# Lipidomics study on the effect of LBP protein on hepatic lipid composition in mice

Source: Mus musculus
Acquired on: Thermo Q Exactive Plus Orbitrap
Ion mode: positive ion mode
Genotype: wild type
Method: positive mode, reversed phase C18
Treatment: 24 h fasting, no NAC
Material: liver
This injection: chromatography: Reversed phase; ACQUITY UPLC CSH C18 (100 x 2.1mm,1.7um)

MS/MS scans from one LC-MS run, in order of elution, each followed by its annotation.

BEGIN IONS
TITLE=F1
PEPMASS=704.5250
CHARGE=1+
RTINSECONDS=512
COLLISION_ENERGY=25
86.0968 38
124.9997 19
184.0730 999 C5H15NO4P+
184.1120 10
185.0764 148
385.2729 12
END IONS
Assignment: Likely formula C38H74NO8P ([M+H]+, ion C38H75NO8P+). Class: Glycerophospholipids. Estimated probability 1.00.

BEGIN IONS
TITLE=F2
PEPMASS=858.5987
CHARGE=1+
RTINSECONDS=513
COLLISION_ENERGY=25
86.0968 42 C5H12N+
124.9997 23
184.0729 999 C5H15NO4P+
858.5997 51 precursor
END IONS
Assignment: Likely formula C50H84NO8P ([M+H]+, ion C50H85NO8P+). Class: Glycerophospholipids. Estimated probability 0.98.

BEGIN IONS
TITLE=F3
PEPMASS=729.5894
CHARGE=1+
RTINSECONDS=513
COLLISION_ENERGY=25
86.0968 39
124.9996 19
184.0730 999 C5H15NO4P+
END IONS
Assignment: [M+H]+ of SM 36:2;O2, C41H81N2O6P. Estimated probability 0.97.

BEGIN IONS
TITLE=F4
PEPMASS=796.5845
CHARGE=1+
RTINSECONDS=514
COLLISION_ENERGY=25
86.0968 35
124.9996 20
184.0730 999 C5H15NO4P+
185.0761 23
198.0891 29
796.5825 50 precursor
END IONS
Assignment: Composition C45H83NO8P+; not identified further. Class: Glycerophospholipids. Estimated probability 0.99.

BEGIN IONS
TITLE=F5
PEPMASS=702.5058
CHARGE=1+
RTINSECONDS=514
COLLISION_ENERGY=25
81.0704 54 C6H9+
85.1016 21
95.0859 61 C7H11+
109.1014 48 C8H13+
123.1167 29
225.2211 43 C15H29O+
263.2367 36
306.2782 26
337.2724 18
561.4865 999 C36H65O4+ (loss of C2H8NO4P)
END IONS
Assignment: phosphatidylethanolamine; PE 33:2; C38H72NO8P; [M+H]+.

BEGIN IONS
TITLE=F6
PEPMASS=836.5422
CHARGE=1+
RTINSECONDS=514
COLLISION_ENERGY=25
81.0703 54 C6H9+
91.0546 48 C7H7+
93.0703 42 C7H9+
95.0858 68 C7H11+
131.0854 40 C10H11+
184.0730 222
185.0763 66
186.0775 58
341.3039 65
651.5333 999
END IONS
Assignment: Lipid: PS 40:6 (C46H78NO10P, [M+H]+).

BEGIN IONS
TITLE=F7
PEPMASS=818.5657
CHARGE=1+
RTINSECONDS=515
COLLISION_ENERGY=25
81.0703 55 C6H9+
91.0546 48 C7H7+
93.0703 51 C7H9+
95.0859 74 C7H11+
121.1013 46 C9H13+
170.0574 268
184.0731 188
265.2517 45 C16H34NaO+
339.2881 40 C19H40NaO3+
649.5182 999
END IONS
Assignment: Ion formula probably C45H82NNaO8P+.

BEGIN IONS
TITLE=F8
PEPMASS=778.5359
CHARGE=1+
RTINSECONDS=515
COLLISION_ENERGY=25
81.0704 52 C6H9+
91.0546 50 C7H7+
93.0701 45 C7H9+
95.0858 61 C7H11+
109.1013 46 C8H13+
184.0730 83 C5H15NO4P+
239.2361 36
589.5184 76 C38H69O4+ (loss of C6H8NO4P)
623.5023 999
637.5151 55
END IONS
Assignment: Composition C44H77NO8P+; not identified further. Estimated probability 0.97.

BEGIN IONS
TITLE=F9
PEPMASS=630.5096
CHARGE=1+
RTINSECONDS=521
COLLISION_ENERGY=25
81.0703 166 C6H9+
95.0859 161 C7H11+
109.1013 105 C8H13+
121.1011 104 C9H13+
161.1322 178 C12H17+
175.1477 120 C13H19+
241.1945 142 C18H25+
259.2053 121 C18H27O+
333.2413 271
337.2727 999
END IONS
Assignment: [M+NH4]+ of DG 36:6, C39H64O5 (rule-based lipid annotation).

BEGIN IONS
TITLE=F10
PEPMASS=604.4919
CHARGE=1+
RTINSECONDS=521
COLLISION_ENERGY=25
81.0703 71 C6H9+
95.0858 68 C7H11+
109.1011 40 C8H13+
121.1009 41 C9H13+
149.1322 36
215.1786 39
233.1896 83 C16H25O+
307.2258 164
337.2726 999
569.4534 65
END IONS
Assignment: diacylglycerol; DG 16:3_18:2; C37H62O5; [M+NH4]+.

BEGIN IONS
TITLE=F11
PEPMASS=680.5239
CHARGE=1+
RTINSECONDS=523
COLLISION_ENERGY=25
79.0547 90 C6H7+
81.0704 189 C6H9+
93.0702 138 C7H9+
95.0858 184 C7H11+
107.0856 98 C8H11+
109.1012 117 C8H13+
119.0855 85 C9H11+
121.1011 124 C9H13+
335.2571 999 C21H35O3+
385.2728 185 C25H37O3+
END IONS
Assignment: Lipid: DG 18:3_22:6 (C43H66O5, [M+NH4]+).

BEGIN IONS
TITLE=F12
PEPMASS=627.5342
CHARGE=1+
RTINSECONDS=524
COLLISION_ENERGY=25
81.0703 213 C6H9+
85.1016 156 C6H13+
91.0545 193 C7H7+
95.0858 310 C7H11+
109.1013 144 C8H13+
119.0856 181 C9H11+
133.1011 143 C10H13+
203.1790 162 C15H23+
341.3041 999 C21H41O3+
627.5329 866 precursor
END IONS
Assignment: Likely formula C41H72O5 ([M+H-H2O]+, ion C41H71O4+). Estimated probability 0.94.
